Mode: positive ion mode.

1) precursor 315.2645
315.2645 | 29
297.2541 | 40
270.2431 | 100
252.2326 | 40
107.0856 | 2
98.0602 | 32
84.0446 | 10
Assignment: Ion C17H35N2O3+, likely [M+H]+ of C17H34N2O3; structure open. Class: Carboxylic acids and derivatives. (p = 0.96). RT = 479 s.
Chance of each structure for C17H34N2O3 [M+H]+: 5-amino-4-(dodecylamino)-5-oxopentanoic acid, CCCCCCCCCCCCNC(CCC(=O)O)C(N)=O (32%); other (68%)
Fragment ions: 84.0446 C4H6NO+; 98.0602 C5H8NO+; 252.2326 C16H30NO+; 270.2431 C16H32NO2+; 297.2541 C17H33N2O2+; 315.2645 C17H35N2O3+ (precursor)

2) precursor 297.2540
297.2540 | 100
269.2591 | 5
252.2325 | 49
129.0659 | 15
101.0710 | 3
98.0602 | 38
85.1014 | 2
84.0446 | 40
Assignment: Ion formula C17H33N2O2+; adduct and structure open. (p = 0.97). RT = 495 s.
Fragment ions: 84.0446 C4H6NO+; 85.1014 C6H13+; 98.0602 C5H8NO+; 101.0710 C4H9N2O+; 129.0659 C5H9N2O2+; 252.2325 C16H30NO+; 269.2591 C16H33N2O+; 297.2540 C17H33N2O2+ (precursor)

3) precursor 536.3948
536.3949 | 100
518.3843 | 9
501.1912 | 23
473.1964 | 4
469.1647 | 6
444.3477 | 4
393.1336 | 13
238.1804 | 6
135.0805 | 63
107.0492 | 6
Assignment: Ion formula C31H54NO6+; adduct and structure open. (p = 0.91). RT = 597 s.
Fragment ions: 107.0492 C7H7O+; 135.0805 C9H11O+; 238.1804 C14H24NO2+; 444.3477 C28H46NO3+; 518.3843 C31H52NO5+; 536.3949 C31H54NO6+ (precursor)

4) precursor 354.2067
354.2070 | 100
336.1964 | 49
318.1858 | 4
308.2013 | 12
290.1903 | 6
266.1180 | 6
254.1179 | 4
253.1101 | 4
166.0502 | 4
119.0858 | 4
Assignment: Ion formula C22H28NO3+; adduct and structure open. (p = 1.00). RT = 609 s.
Fragment ions: 119.0858 C9H11+; 166.0502 C8H8NO3+; 254.1179 C16H16NO2+; 266.1180 C17H16NO2+; 290.1903 C21H24N+; 308.2013 C21H26NO+; 318.1858 C22H24NO+; 336.1964 C22H26NO2+; 354.2070 C22H28NO3+ (precursor)

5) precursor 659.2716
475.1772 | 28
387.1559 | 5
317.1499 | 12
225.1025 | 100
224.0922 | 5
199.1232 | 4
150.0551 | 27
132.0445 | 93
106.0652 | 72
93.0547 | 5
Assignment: Ion C35H39N4O9+, likely [M+H]+ of C35H38N4O9; structure open. Class: Benzene and substituted derivatives. (p = 0.92). RT = 452 s.
Chance of each structure for C35H38N4O9 [M+H]+: O=C(Nc1ccc(Cc2ccc(NC(=O)OCC(O)CO)cc2)cc1)Nc1ccc(Cc2ccc(NC(=O)OCC(O)CO)cc2)cc1 (in silico) (20%); other (80%)
Fragment ions: 93.0547 C3H9O3+; 106.0652 C7H8N+; 132.0445 C8H6NO+; 150.0551 C8H8NO2+; 199.1232 C13H15N2+; 224.0922 C11H14NO4+; 225.1025 C14H13N2O+; 317.1499 C17H21N2O4+; 387.1559 C20H23N2O6+; 475.1772 C31H25NO4+•

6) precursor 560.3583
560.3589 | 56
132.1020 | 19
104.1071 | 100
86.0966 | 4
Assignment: Formula only (level 4): ion C32H50NO7+; adduct uncertain. RT = 588 s.
Fragment ions: 86.0966 C5H12N+; 104.1071 C5H14NO+; 132.1020 C6H14NO2+; 560.3589 C32H50NO7+ (precursor)

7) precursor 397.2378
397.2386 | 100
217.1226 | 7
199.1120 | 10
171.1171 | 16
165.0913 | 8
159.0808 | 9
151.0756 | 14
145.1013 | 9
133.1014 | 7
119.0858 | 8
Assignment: Ion formula C25H33O4+; adduct and structure open. Class: Prenol lipids. (p = 1.00). RT = 424 s.
Fragment ions: 119.0858 C9H11+; 151.0756 C9H11O2+; 159.0808 C11H11O+; 165.0913 C10H13O2+; 171.1171 C13H15+; 199.1120 C14H15O+; 217.1226 C14H17O2+; 397.2386 C25H33O4+ (precursor)

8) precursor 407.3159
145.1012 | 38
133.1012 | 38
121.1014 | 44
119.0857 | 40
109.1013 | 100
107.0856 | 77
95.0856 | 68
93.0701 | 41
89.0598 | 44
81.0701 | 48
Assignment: Ion C25H43O4+, likely [M+H]+ of C25H42O4; structure open. (p = 0.83). RT = 633 s.
Fragment ions: 81.0701 C6H9+; 93.0701 C7H9+; 95.0856 C7H11+; 107.0856 C8H11+; 109.1013 C8H13+; 119.0857 C9H11+; 121.1014 C9H13+

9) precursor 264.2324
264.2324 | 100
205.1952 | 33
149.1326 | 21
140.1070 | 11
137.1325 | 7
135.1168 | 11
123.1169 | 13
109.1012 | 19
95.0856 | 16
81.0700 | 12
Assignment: Ion C17H30NO+, likely [M+H]+ of C17H29NO; structure open. Class: Prenol lipids. (p = 0.92). RT = 621 s.
Chance of each structure for C17H29NO [M+H]+: N-[(2E,6E)-3,7,11-trimethyldodeca-2,6,10-trienyl]acetamide, CC(=O)NCC=C(C)CCC=C(C)CCC=C(C)C (36%); other (64%)
Fragment ions: 81.0700 C6H9+; 95.0856 C7H11+; 109.1012 C8H13+; 123.1169 C9H15+; 135.1168 C10H15+; 137.1325 C10H17+; 140.1070 C8H14NO+; 149.1326 C11H17+; 205.1952 C15H25+; 264.2324 C17H30NO+ (precursor)

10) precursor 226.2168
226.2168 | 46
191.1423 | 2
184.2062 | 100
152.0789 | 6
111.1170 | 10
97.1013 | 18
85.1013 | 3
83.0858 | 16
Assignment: Ion C14H28NO+, likely [M+H]+ of C14H27NO; structure open. (p = 0.73). RT = 462 s.
Fragment ions: 83.0858 C6H11+; 97.1013 C7H13+; 111.1170 C8H15+; 184.2062 C12H26N+; 226.2168 C14H28NO+ (precursor)

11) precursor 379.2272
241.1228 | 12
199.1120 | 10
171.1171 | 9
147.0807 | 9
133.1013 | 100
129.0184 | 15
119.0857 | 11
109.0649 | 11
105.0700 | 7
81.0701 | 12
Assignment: Ion formula probably C25H31O3+. (p = 0.59). RT = 626 s.
Fragment ions: 81.0701 C6H9+; 105.0700 C8H9+; 109.0649 C7H9O+; 119.0857 C9H11+; 147.0807 C10H11O+; 171.1171 C13H15+; 199.1120 C14H15O+; 241.1228 C16H17O2+

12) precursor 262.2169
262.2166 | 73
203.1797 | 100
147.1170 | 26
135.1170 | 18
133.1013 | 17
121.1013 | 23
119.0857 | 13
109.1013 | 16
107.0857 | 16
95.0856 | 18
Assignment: Ion formula C17H28NO+; adduct and structure open. (p = 0.98). RT = 607 s.
Fragment ions: 95.0856 C7H11+; 107.0857 C8H11+; 109.1013 C8H13+; 119.0857 C9H11+; 121.1013 C9H13+; 135.1170 C10H15+; 147.1170 C11H15+; 203.1797 C15H23+; 262.2166 C17H28NO+ (precursor)

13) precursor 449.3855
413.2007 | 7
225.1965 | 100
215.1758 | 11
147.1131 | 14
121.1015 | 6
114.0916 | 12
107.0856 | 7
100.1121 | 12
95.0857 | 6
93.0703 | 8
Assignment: Ion formula C26H49N4O2+; adduct and structure open. (p = 0.93). RT = 506 s.
Fragment ions: 93.0703 C7H9+; 95.0857 C7H11+; 100.1121 C6H14N+; 107.0856 C8H11+; 114.0916 C6H12NO+; 121.1015 C9H13+; 147.1131 C6H15N2O2+; 215.1758 C11H23N2O2+; 225.1965 C13H25N2O+

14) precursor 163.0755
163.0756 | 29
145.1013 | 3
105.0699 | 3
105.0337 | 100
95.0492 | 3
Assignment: Ion formula C10H11O2+; adduct and structure open. (p = 1.00). RT = 448 s.
Fragment ions: 105.0337 C7H5O+; 163.0756 C10H11O2+ (precursor)

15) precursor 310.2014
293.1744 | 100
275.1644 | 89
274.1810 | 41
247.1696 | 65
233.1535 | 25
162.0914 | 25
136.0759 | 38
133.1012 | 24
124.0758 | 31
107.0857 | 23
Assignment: Ion formula C17H28NO4+; adduct and structure open. (p = 0.98). RT = 529 s.
Fragment ions: 107.0857 C8H11+; 162.0914 C10H12NO+; 233.1535 C15H21O2+; 247.1696 C16H23O2+; 274.1810 C17H24NO2+; 275.1644 C17H23O3+; 293.1744 C17H25O4+

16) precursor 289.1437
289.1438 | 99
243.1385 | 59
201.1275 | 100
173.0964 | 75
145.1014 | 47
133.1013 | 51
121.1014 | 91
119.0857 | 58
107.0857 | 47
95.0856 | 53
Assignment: Ion formula C17H21O4+; adduct and structure open. (p = 0.99). RT = 608 s.
Fragment ions: 95.0856 C7H11+; 107.0857 C8H11+; 119.0857 C9H11+; 121.1014 C9H13+; 173.0964 C12H13O+; 201.1275 C14H17O+; 243.1385 C16H19O2+; 289.1438 C17H21O4+ (precursor)

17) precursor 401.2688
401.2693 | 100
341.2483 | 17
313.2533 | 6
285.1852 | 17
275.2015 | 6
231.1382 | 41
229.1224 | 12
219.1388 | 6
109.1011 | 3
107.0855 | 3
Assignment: Ion formula C25H37O4+; adduct and structure open. (p = 1.00). RT = 644 s.
Fragment ions: 107.0855 C8H11+; 109.1011 C8H13+; 219.1388 C14H19O2+; 229.1224 C15H17O2+; 231.1382 C15H19O2+; 275.2015 C18H27O2+; 285.1852 C19H25O2+; 313.2533 C22H33O+; 341.2483 C23H33O2+; 401.2693 C25H37O4+ (precursor)

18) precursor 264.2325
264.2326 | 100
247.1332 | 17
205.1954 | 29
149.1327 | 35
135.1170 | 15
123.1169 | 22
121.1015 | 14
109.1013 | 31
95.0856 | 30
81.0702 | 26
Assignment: Ion C17H30NO+, likely [M+H]+ of C17H29NO; structure open. Class: Prenol lipids. (p = 0.88). RT = 509 s.
Chance of each structure for C17H29NO [M+H]+: N-[(2E,6E)-3,7,11-trimethyldodeca-2,6,10-trienyl]acetamide, CC(=O)NCC=C(C)CCC=C(C)CCC=C(C)C (23%); other (77%)
Fragment ions: 81.0702 C6H9+; 95.0856 C7H11+; 109.1013 C8H13+; 121.1015 C9H13+; 123.1169 C9H15+; 135.1170 C10H15+; 149.1327 C11H17+; 205.1954 C15H25+; 264.2326 C17H30NO+ (precursor)

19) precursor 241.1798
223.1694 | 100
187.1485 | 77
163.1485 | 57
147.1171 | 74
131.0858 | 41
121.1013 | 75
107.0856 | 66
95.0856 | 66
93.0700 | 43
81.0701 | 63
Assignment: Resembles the [M+H-H2O]+ spectrum of FA 18:2;O3 (m/z 311.2217); the precursor differs by -C4H6O. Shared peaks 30, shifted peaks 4. Ion formula C14H25O3+. The link is tentative. RT = 538 s.
Fragment ions: 81.0701 C6H9+; 93.0700 C7H9+; 95.0856 C7H11+; 107.0856 C8H11+; 121.1013 C9H13+; 131.0858 C10H11+; 147.1171 C11H15+; 187.1485 C14H19+; 223.1694 C14H23O2+

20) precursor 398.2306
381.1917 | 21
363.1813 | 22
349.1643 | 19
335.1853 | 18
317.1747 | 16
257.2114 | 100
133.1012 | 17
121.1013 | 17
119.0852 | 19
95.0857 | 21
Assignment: lysophosphatidylethanolamine; LPE 12:0; C17H36NO7P; [M+H]+. RT = 511 s.
Fragment ions: 95.0857 C7H11+; 119.0852 C9H11+; 121.1013 C9H13+; 257.2114 C15H29O3+

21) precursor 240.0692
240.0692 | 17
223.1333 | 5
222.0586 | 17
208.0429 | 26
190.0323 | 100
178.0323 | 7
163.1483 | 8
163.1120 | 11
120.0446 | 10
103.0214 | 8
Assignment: Ion C11H14NO3S+, likely [M+H]+ of C11H13NO3S; structure open. (p = 0.95). RT = 423 s.
Chance of each structure for C11H13NO3S [M+H]+: COC(O)C1CSC(c2ccccc2O)=N1 (in silico) (9%); COCC1(O)CSC(c2ccccc2O)=N1 (in silico) (4%); COC1(CO)CSC(c2ccccc2O)=N1 (in silico) (3%); COC1SC(c2ccccc2O)=NC1CO (in silico) (3%); other (81%)
Fragment ions: 103.0214 C4H7OS+; 120.0446 C7H6NO+; 178.0323 C9H8NOS+; 190.0323 C10H8NOS+; 208.0429 C10H10NO2S+; 222.0586 C11H12NO2S+; 240.0692 C11H14NO3S+ (precursor)

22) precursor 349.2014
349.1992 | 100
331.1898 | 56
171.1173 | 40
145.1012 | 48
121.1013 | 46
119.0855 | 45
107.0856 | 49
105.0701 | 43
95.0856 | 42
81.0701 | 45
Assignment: Not annotated. RT = 533 s

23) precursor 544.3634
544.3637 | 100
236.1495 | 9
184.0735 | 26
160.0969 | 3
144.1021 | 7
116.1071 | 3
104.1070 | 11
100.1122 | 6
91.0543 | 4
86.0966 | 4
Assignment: The ion is best explained as C32H50NO6+. RT = 589 s.
Fragment ions: 91.0543 C7H7+; 160.0969 C7H14NO3+; 184.0735 C9H12O4+•; 236.1495 C10H22NO5+; 544.3637 C32H50NO6+ (precursor)

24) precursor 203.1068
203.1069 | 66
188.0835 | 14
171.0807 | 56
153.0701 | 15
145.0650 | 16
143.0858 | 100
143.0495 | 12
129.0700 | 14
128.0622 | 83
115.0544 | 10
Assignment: Ion formula C13H15O2+; adduct and structure open. (p = 1.00). RT = 559 s.
Fragment ions: 115.0544 C9H7+; 128.0622 C10H8+•; 129.0700 C10H9+; 143.0495 C10H7O+; 143.0858 C11H11+; 145.0650 C10H9O+; 153.0701 C12H9+; 171.0807 C12H11O+; 188.0835 C12H12O2+•; 203.1069 C13H15O2+ (precursor)

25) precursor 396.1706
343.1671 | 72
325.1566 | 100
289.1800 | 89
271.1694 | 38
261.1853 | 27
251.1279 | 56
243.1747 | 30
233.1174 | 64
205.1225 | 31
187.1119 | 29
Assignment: Ion formula C18H32Cl2NO4+; adduct and structure open. (p = 0.91). RT = 591 s.
Fragment ions: 187.1119 C13H15O+; 205.1225 C13H17O2+; 243.1747 C17H23O+; 261.1853 C17H25O2+

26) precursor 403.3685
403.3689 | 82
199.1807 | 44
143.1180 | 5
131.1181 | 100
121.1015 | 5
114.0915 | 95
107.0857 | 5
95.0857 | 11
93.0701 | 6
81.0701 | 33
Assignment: Ion C26H47N2O+, likely [M+H]+ of C26H46N2O; structure open. Class: Prenol lipids. (p = 0.98). RT = 557 s.
Chance of each structure for C26H46N2O [M+H]+: CC(=O)NCCCCN(CC=C(C)C)CC=C(C)CCC=C(C)CCC=C(C)C (in silico) (16%); other (84%)
Fragment ions: 81.0701 C6H9+; 93.0701 C7H9+; 95.0857 C7H11+; 107.0857 C8H11+; 114.0915 C6H12NO+; 121.1015 C9H13+; 131.1181 C6H15N2O+; 143.1180 C7H15N2O+; 199.1807 C11H23N2O+; 403.3689 C26H47N2O+ (precursor)

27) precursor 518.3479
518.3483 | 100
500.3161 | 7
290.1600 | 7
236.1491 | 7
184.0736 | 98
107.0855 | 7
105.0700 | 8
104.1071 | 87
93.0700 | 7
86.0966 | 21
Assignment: Level 4: C30H48NO6+. RT = 579 s.
Fragment ions: 86.0966 C5H12N+; 93.0700 C7H9+; 104.1071 C5H14NO+; 105.0700 C8H9+; 107.0855 C8H11+; 184.0736 C9H12O4+•; 236.1491 C10H22NO5+; 290.1600 C13H24NO6+; 518.3483 C30H48NO6+ (precursor)

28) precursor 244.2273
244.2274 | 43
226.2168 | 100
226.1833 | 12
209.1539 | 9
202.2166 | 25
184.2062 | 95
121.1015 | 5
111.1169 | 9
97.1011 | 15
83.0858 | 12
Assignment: Ion C14H30NO2+, likely [M+H]+ of C14H29NO2; structure open. (p = 0.95). RT = 474 s.
Chance of each structure for C14H29NO2 [M+H]+: N-(10-hydroxy-10-methylundecyl)acetamide, CC(=O)NCCCCCCCCCC(C)(C)O (6%); N-(12-hydroxydodecyl)acetamide, CC(=O)NCCCCCCCCCCCCO (4%); other (90%)
Fragment ions: 83.0858 C6H11+; 97.1011 C7H13+; 111.1169 C8H15+; 121.1015 C9H13+; 184.2062 C12H26N+; 202.2166 C12H28NO+; 226.2168 C14H28NO+; 244.2274 C14H30NO2+ (precursor)

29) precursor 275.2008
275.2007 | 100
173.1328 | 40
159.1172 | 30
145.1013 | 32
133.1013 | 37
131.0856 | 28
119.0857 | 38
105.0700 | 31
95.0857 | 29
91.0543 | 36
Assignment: Ion formula C18H27O2+; adduct and structure open. Class: Fatty Acyls. (p = 1.00). RT = 547 s.
Fragment ions: 91.0543 C7H7+; 95.0857 C7H11+; 105.0700 C8H9+; 119.0857 C9H11+; 131.0856 C10H11+; 159.1172 C12H15+; 173.1328 C13H17+; 275.2007 C18H27O2+ (precursor)

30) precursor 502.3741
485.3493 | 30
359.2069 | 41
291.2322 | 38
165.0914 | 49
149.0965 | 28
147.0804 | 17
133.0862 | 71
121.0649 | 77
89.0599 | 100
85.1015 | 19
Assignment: Ion formula C27H52NO7+; adduct and structure open. Class: Benzene and substituted derivatives. (p = 1.00). RT = 636 s.
Fragment ions: 85.1015 C6H13+; 121.0649 C8H9O+; 147.0804 C10H11O+; 149.0965 C10H13O+; 165.0914 C10H13O2+; 359.2069 C18H31O7+; 485.3493 C27H49O7+

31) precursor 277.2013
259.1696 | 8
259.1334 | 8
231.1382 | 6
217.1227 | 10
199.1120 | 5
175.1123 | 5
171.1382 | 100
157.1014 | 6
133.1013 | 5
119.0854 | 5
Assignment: Ion C14H29O5+, likely [M+H]+ of C14H28O5; structure open. (p = 0.97). RT = 513 s.
Chance of each structure for C14H28O5 [M+H]+: 2-[2-(2-hydroxyethoxy)ethoxy]ethyl octanoate, CCCCCCCC(=O)OCCOCCOCCO (18%); other (82%)
Fragment ions: 119.0854 C9H11+; 171.1382 C10H19O2+; 175.1123 C12H15O+

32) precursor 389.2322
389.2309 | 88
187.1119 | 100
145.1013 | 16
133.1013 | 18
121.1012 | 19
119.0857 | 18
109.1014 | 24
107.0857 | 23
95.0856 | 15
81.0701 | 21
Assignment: Ion C23H33O5+, likely [M+H]+ of C23H32O5; structure open. Class: Prenol lipids. (p = 0.88). RT = 573 s.
Fragment ions: 81.0701 C6H9+; 95.0856 C7H11+; 107.0857 C8H11+; 109.1014 C8H13+; 119.0857 C9H11+; 121.1012 C9H13+; 187.1119 C13H15O+; 389.2309 C23H33O5+ (precursor)

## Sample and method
Source given for the study: Ocean Environmental Samples
Instrument: Q Exactive
Method: Q Exactive
Project: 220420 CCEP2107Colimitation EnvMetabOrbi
Keywords: Ocean
